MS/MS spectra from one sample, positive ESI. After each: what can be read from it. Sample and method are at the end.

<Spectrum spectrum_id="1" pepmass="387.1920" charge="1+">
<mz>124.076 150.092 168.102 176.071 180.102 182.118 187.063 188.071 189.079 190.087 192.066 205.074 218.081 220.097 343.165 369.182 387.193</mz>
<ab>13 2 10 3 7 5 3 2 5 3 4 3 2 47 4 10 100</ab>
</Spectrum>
C21H27N2O5+; most likely C21H26N2O5 as [M+H]+. No structure assigned. (p = 0.98). Observed at 0.9 min.
Peak formulas, by exact mass: 124.076 C7H10NO+; 150.092 C9H12NO+; 168.102 C9H14NO2+; 176.071 C10H10NO2+; 180.102 C10H14NO2+; 182.118 C10H16NO2+; 188.071 C11H10NO2+; 190.087 C11H12NO2+; 192.066 C10H10NO3+; 218.081 C12H12NO3+; 220.097 C12H14NO3+; 343.165 C19H23N2O4+ loss of C2H4O; 369.182 C21H25N2O4+ loss of H2O; 387.193 C21H27N2O5+ precursor

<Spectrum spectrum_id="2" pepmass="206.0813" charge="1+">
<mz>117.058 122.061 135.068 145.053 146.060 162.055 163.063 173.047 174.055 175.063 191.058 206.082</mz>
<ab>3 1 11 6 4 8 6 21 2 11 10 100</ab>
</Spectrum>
The ion is C11H12NO3+. (p = 1.00). Observed at 1.0 min.
Peak formulas, by exact mass: 117.058 C8H7N+•; 122.061 C7H8NO+ loss of C4H4O2; 135.068 C8H9NO+•; 145.053 C9H7NO+•; 146.060 C9H8NO+ loss of C2H4O2; 162.055 C9H8NO2+ loss of C2H4O; 163.063 C9H9NO2+•; 173.047 C10H7NO2+•; 174.055 C10H8NO2+ loss of CH4O; 175.063 C10H9NO2+•; 191.058 C10H9NO3+•; 206.082 C11H12NO3+ precursor

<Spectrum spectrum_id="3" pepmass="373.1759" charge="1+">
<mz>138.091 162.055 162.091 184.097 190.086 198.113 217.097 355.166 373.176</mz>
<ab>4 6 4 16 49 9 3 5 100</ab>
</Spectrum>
C20H25N2O5+; most likely C20H24N2O5 as [M+H]+. No structure assigned. Class: Indoles and derivatives. (p = 0.99). Observed at 1.1 min.
Peak formulas, by exact mass: 138.091 C8H12NO+; 162.055 C9H8NO2+; 162.091 C10H12NO+; 184.097 C9H14NO3+; 190.086 C11H12NO2+; 198.113 C10H16NO3+; 217.097 C12H13N2O2+; 355.166 C20H23N2O4+ loss of H2O; 373.176 C20H25N2O5+ precursor

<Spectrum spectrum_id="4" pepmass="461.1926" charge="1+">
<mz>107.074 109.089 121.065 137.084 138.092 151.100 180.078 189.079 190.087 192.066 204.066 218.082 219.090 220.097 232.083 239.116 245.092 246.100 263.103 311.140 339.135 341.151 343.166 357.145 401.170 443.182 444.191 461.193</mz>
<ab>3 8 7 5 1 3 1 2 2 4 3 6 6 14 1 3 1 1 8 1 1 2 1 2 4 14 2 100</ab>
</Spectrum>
C23H29N2O8+; most likely C23H28N2O8 as [M+H]+. No structure assigned. (p = 0.91). Observed at 1.1 min.
Peak formulas, by exact mass: 107.074 C7H9N+•; 121.065 C8H9O+; 137.084 C8H11NO+•; 138.092 C8H12NO+; 151.100 C9H13NO+•; 189.079 C11H11NO2+•; 190.087 C11H12NO2+; 192.066 C10H10NO3+; 204.066 C11H10NO3+; 218.082 C12H12NO3+; 219.090 C12H13NO3+•; 220.097 C12H14NO3+; 232.083 C9H14NO6+; 239.116 C12H17NO4+•; 245.092 C13H13N2O3+; 246.100 C10H16NO6+; 263.103 C13H15N2O4+; 311.140 C18H19N2O3+; 339.135 C19H19N2O4+; 341.151 C19H21N2O4+; 343.166 C19H23N2O4+; 357.145 C19H21N2O5+; 401.170 C21H25N2O6+ loss of C2H4O2; 443.182 C23H27N2O7+ loss of H2O; 444.191 C23H28N2O7+•; 461.193 C23H29N2O8+ precursor

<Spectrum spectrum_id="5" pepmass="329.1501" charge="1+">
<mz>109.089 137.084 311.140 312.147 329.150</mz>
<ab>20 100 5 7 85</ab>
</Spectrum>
C18H21N2O4+; most likely C18H20N2O4 as [M+H]+. No structure assigned. (p = 0.92). Observed at 1.3 min.
Peak formulas, by exact mass: 137.084 C8H11NO+•; 311.140 C18H19N2O3+ loss of H2O; 329.150 C18H21N2O4+ precursor

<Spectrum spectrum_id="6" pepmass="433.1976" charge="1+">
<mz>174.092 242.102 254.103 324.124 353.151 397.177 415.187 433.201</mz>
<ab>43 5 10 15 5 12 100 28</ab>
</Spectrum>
C22H29N2O7+; most likely C22H28N2O7 as [M+H]+. No structure assigned. (p = 0.96). Observed at 0.9 min.
Peak formulas, by exact mass: 174.092 C11H12NO+; 242.102 C11H16NO5+; 254.103 C12H16NO5+; 324.124 C19H18NO4+; 353.151 C20H21N2O4+ loss of C2H8O3; 397.177 C22H25N2O5+ loss of 2 H2O; 415.187 C22H27N2O6+ loss of H2O; 433.201 C22H29N2O7+ precursor

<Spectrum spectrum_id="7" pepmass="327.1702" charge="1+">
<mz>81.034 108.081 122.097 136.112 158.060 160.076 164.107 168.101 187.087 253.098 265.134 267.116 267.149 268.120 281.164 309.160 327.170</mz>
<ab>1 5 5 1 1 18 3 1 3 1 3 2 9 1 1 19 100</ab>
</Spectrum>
The ion is C19H23N2O3+. (p = 0.99). Observed at 1.1 min.
Peak formulas, by exact mass: 81.034 C5H5O+; 108.081 C7H10N+; 122.097 C8H12N+; 136.112 C9H14N+; 158.060 C10H8NO+; 160.076 C10H10NO+; 164.107 C10H14NO+; 187.087 C11H11N2O+; 253.098 C15H13N2O2+ loss of C4H10O; 265.134 C17H17N2O+ loss of C2H6O2; 267.116 C16H15N2O2+ loss of C3H8O; 267.149 C17H19N2O+ loss of C2H4O2; 281.164 C18H21N2O+ loss of CH2O2; 309.160 C19H21N2O2+ loss of H2O; 327.170 C19H23N2O3+ precursor

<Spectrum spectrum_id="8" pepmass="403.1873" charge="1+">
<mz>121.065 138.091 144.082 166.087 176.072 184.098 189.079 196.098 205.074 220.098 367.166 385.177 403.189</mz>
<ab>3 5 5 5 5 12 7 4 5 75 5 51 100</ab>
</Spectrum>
C21H27N2O6+; most likely C21H26N2O6 as [M+H]+. No structure assigned. (p = 0.94). Observed at 0.8 min.
Peak formulas, by exact mass: 121.065 C8H9O+; 138.091 C8H12NO+; 144.082 C10H10N+; 166.087 C9H12NO2+; 176.072 C10H10NO2+; 184.098 C9H14NO3+; 196.098 C10H14NO3+; 220.098 C12H14NO3+; 367.166 C21H23N2O4+ loss of 2 H2O; 385.177 C21H25N2O5+ loss of H2O; 403.189 C21H27N2O6+ precursor

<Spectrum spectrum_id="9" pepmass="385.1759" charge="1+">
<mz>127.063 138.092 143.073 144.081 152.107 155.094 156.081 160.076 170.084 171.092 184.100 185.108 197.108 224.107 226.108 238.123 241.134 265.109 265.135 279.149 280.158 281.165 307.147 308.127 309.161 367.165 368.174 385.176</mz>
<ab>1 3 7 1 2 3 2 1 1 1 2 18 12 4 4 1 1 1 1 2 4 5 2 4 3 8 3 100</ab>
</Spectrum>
The ion is C21H25N2O5+. (p = 0.99). Observed at 1.4 min.
Peak formulas, by exact mass: 138.092 C8H12NO+; 143.073 C10H9N+•; 144.081 C10H10N+; 152.107 C9H14NO+; 156.081 C11H10N+; 160.076 C10H10NO+; 171.092 C11H11N2+; 184.100 C12H12N2+•; 185.108 C12H13N2+; 197.108 C13H13N2+; 224.107 C15H14NO+; 226.108 C11H16NO4+; 238.123 C16H16NO+; 241.134 C15H17N2O+; 265.109 C14H17O5+; 265.135 C17H17N2O+; 279.149 C18H19N2O+; 281.165 C18H21N2O+; 307.147 C19H19N2O2+ loss of C2H6O3; 309.161 C19H21N2O2+ loss of C2H4O3; 367.165 C21H23N2O4+ loss of H2O; 368.174 C21H24N2O4+•; 385.176 C21H25N2O5+ precursor

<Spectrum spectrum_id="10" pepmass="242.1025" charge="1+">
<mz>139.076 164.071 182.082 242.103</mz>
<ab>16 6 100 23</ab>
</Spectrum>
C11H16NO5+; most likely C11H15NO5 as [M+H]+. No structure assigned. (p = 0.77). Observed at 0.9 min.
Chance of each structure for C11H15NO5 [M+H]+: CCC1(C(=O)OC)NC(=O)C2CC(=O)OC21C, p=11%; CC12C(=O)N(CCO)C(=O)C1(O)C1CCC2O1 (in silico), p=6%; COC(=O)C(O)CN1C(=O)C2C(C1=O)C2(C)C, p=4%; not listed, p=79%
Peak formulas, by exact mass: 139.076 C8H11O2+; 164.071 C9H10NO2+ loss of C2H6O3; 182.082 C9H12NO3+ loss of C2H4O2; 242.103 C11H16NO5+ precursor

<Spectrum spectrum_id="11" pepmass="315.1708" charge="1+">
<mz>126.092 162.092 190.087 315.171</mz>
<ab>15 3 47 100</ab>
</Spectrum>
C18H23N2O3+; most likely C18H22N2O3 as [M+H]+. No structure assigned. (p = 0.96). Observed at 1.2 min.
Peak formulas, by exact mass: 126.092 C7H12NO+; 162.092 C10H12NO+; 190.087 C11H12NO2+; 315.171 C18H23N2O3+ precursor

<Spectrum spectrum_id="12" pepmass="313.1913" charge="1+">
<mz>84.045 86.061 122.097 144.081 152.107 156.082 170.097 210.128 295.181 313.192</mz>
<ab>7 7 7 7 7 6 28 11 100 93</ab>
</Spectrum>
The ion is C19H25N2O2+. (p = 1.00). Observed at 1.2 min.
Peak formulas, by exact mass: 84.045 C4H6NO+; 86.061 C4H8NO+; 122.097 C8H12N+; 144.081 C10H10N+; 152.107 C9H14NO+; 156.082 C11H10N+; 170.097 C12H12N+; 210.128 C15H16N+; 295.181 C19H23N2O+ loss of H2O; 313.192 C19H25N2O2+ precursor

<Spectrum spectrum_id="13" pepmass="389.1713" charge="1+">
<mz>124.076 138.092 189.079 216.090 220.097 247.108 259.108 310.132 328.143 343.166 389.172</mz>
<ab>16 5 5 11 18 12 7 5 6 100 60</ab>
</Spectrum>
C20H25N2O6+; most likely C20H24N2O6 as [M+H]+. No structure assigned. Class: Indoles and derivatives. (p = 0.97). Observed at 1.2 min.
Peak formulas, by exact mass: 124.076 C7H10NO+; 138.092 C8H12NO+; 216.090 C12H12N2O2+•; 220.097 C12H14NO3+; 247.108 C13H15N2O3+; 259.108 C14H15N2O3+; 343.166 C19H23N2O4+ loss of CH2O2; 389.172 C20H25N2O6+ precursor

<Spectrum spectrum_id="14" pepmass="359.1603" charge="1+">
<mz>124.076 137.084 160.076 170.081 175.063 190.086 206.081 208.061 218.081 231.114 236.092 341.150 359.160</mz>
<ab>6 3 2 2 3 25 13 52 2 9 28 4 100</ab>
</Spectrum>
C19H23N2O5+; most likely C19H22N2O5 as [M+H]+. No structure assigned. (p = 0.82). Observed at 0.7 min.
Peak formulas, by exact mass: 124.076 C7H10NO+; 160.076 C10H10NO+; 170.081 C8H12NO3+; 190.086 C11H12NO2+; 206.081 C11H12NO3+; 208.061 C10H10NO4+; 218.081 C12H12NO3+; 231.114 C13H15N2O2+; 236.092 C12H14NO4+; 341.150 C19H21N2O4+ loss of H2O; 359.160 C19H23N2O5+ precursor

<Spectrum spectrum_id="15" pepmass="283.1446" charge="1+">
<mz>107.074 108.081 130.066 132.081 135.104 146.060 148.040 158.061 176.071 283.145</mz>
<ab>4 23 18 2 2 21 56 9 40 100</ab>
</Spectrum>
C17H19N2O2+; most likely C17H18N2O2 as [M+H]+. No structure assigned. (p = 0.79). Observed at 0.9 min.
Peak formulas, by exact mass: 108.081 C7H10N+; 130.066 C9H8N+; 132.081 C9H10N+; 146.060 C9H8NO+; 148.040 C8H6NO2+; 158.061 C10H8NO+; 176.071 C10H10NO2+; 283.145 C17H19N2O2+ precursor

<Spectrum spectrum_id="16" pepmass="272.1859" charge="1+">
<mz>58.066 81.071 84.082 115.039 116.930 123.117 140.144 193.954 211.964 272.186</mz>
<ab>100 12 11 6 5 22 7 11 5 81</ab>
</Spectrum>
C14H26NO4+; most likely C14H25NO4 as [M+H]+. No structure assigned. Class: Fatty Acyls. (p = 0.96). Observed at 1.2 min.
Chance of each structure for C14H25NO4 [M+H]+: COC(=O)CCC(=O)OC1CC(C)(C)NC(C)(C)C1, p=25%; CC1(C)CC(OC(=O)CCCC(=O)O)CC(C)(C)N1, p=23%; CC(CC(=O)OC1CC(C)(C)NC(C)(C)C1)C(=O)O, p=4%; not listed, p=48%
Peak formulas, by exact mass: 58.066 C3H8N+; 81.071 C6H9+; 84.082 C5H10N+; 115.039 C5H7O3+; 123.117 C9H15+; 140.144 C9H18N+; 272.186 C14H26NO4+ precursor

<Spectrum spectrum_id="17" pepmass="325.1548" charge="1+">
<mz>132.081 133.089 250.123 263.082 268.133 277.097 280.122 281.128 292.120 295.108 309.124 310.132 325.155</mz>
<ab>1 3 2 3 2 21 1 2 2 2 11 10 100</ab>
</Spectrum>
The ion is C19H21N2O3+. (p = 0.99). Observed at 1.3 min.
Peak formulas, by exact mass: 132.081 C9H10N+; 133.089 C9H11N+•; 250.123 C17H16NO+ loss of C2H5NO2; 263.082 C16H11N2O2+ loss of C3H10O; 268.133 C17H18NO2+ loss of C2H3NO; 277.097 C17H13N2O2+ loss of C2H8O; 281.128 C17H17N2O2+ loss of C2H4O; 295.108 C17H15N2O3+ loss of C2H6; 309.124 C18H17N2O3+ loss of CH4; 310.132 C18H18N2O3+•; 325.155 C19H21N2O3+ precursor

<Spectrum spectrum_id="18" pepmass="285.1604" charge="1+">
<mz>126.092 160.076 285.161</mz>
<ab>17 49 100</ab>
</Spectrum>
C17H21N2O2+; most likely C17H20N2O2 as [M+H]+. No structure assigned. (p = 0.92). Observed at 1.1 min.
Peak formulas, by exact mass: 126.092 C7H12NO+; 160.076 C10H10NO+; 285.161 C17H21N2O2+ precursor

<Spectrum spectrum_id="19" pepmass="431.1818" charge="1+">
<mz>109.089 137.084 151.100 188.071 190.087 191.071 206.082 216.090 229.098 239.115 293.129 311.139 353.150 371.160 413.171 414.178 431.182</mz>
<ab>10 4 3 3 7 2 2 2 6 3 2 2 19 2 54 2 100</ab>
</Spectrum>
C22H27N2O7+; most likely C22H26N2O7 as [M+H]+. No structure assigned. (p = 0.92). Observed at 1.0 min.
Peak formulas, by exact mass: 188.071 C11H10NO2+; 190.087 C11H12NO2+; 191.071 C11H11O3+; 206.082 C11H12NO3+; 229.098 C13H13N2O2+; 239.115 C9H19O7+; 293.129 C18H17N2O2+; 311.139 C18H19N2O3+; 353.150 C20H21N2O4+ loss of C2H6O3; 371.160 C20H23N2O5+ loss of C2H4O2; 413.171 C22H25N2O6+ loss of H2O; 431.182 C22H27N2O7+ precursor

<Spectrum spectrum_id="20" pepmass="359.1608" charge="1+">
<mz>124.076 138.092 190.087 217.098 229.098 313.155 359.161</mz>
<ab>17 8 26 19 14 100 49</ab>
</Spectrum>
C19H23N2O5+; most likely C19H22N2O5 as [M+H]+. No structure assigned. (p = 0.94). Observed at 1.2 min.
Peak formulas, by exact mass: 124.076 C7H10NO+; 138.092 C8H12NO+; 190.087 C11H12NO2+; 217.098 C12H13N2O2+; 229.098 C13H13N2O2+; 313.155 C18H21N2O3+ loss of CH2O2; 359.161 C19H23N2O5+ precursor

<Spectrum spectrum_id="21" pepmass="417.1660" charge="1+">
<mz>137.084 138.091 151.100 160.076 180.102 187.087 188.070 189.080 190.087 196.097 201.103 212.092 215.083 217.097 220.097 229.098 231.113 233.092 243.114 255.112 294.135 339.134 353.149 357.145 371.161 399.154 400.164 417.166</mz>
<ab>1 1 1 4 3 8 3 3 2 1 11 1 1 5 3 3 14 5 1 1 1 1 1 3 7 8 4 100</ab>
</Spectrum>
The ion is C21H25N2O7+. (p = 0.98). Observed at 0.9 min.
Peak formulas, by exact mass: 138.091 C8H12NO+; 160.076 C10H10NO+; 180.102 C10H14NO2+; 187.087 C11H11N2O+; 188.070 C11H10NO2+; 189.080 C11H11NO2+•; 190.087 C11H12NO2+; 196.097 C10H14NO3+; 201.103 C12H13N2O+; 212.092 C10H14NO4+; 215.083 C12H11N2O2+; 217.097 C12H13N2O2+; 220.097 C12H14NO3+; 229.098 C13H13N2O2+; 231.113 C13H15N2O2+; 233.092 C12H13N2O3+; 243.114 C14H15N2O2+; 294.135 C15H20NO5+; 339.134 C19H19N2O4+ loss of C2H6O3; 357.145 C19H21N2O5+ loss of C2H4O2; 371.161 C20H23N2O5+ loss of CH2O2; 400.164 C21H24N2O6+•; 417.166 C21H25N2O7+ precursor

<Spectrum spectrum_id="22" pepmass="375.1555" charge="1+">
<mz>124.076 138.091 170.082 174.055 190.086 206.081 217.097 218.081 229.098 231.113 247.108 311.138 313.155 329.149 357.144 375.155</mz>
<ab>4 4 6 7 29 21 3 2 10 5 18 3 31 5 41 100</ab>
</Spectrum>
C19H23N2O6+; most likely C19H22N2O6 as [M+H]+. No structure assigned. (p = 0.95). Observed at 0.9 min.
Peak formulas, by exact mass: 124.076 C7H10NO+; 138.091 C8H12NO+; 170.082 C8H12NO3+; 174.055 C10H8NO2+; 190.086 C11H12NO2+; 206.081 C11H12NO3+; 217.097 C12H13N2O2+; 218.081 C12H12NO3+; 229.098 C13H13N2O2+; 231.113 C13H15N2O2+; 247.108 C13H15N2O3+; 313.155 C18H21N2O3+ loss of CH2O3; 357.144 C19H21N2O5+ loss of H2O; 375.155 C19H23N2O6+ precursor

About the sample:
Species: Tabernaemontana coffeoides
Acquired on: Q Exactive
Study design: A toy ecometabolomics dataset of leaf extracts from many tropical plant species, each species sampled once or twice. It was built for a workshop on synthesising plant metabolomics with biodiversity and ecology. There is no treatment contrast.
Material: leaves
Method: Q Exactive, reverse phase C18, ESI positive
Extract: ethyl acetate (100%)
Study: sdiv ecometabolomics toydataset
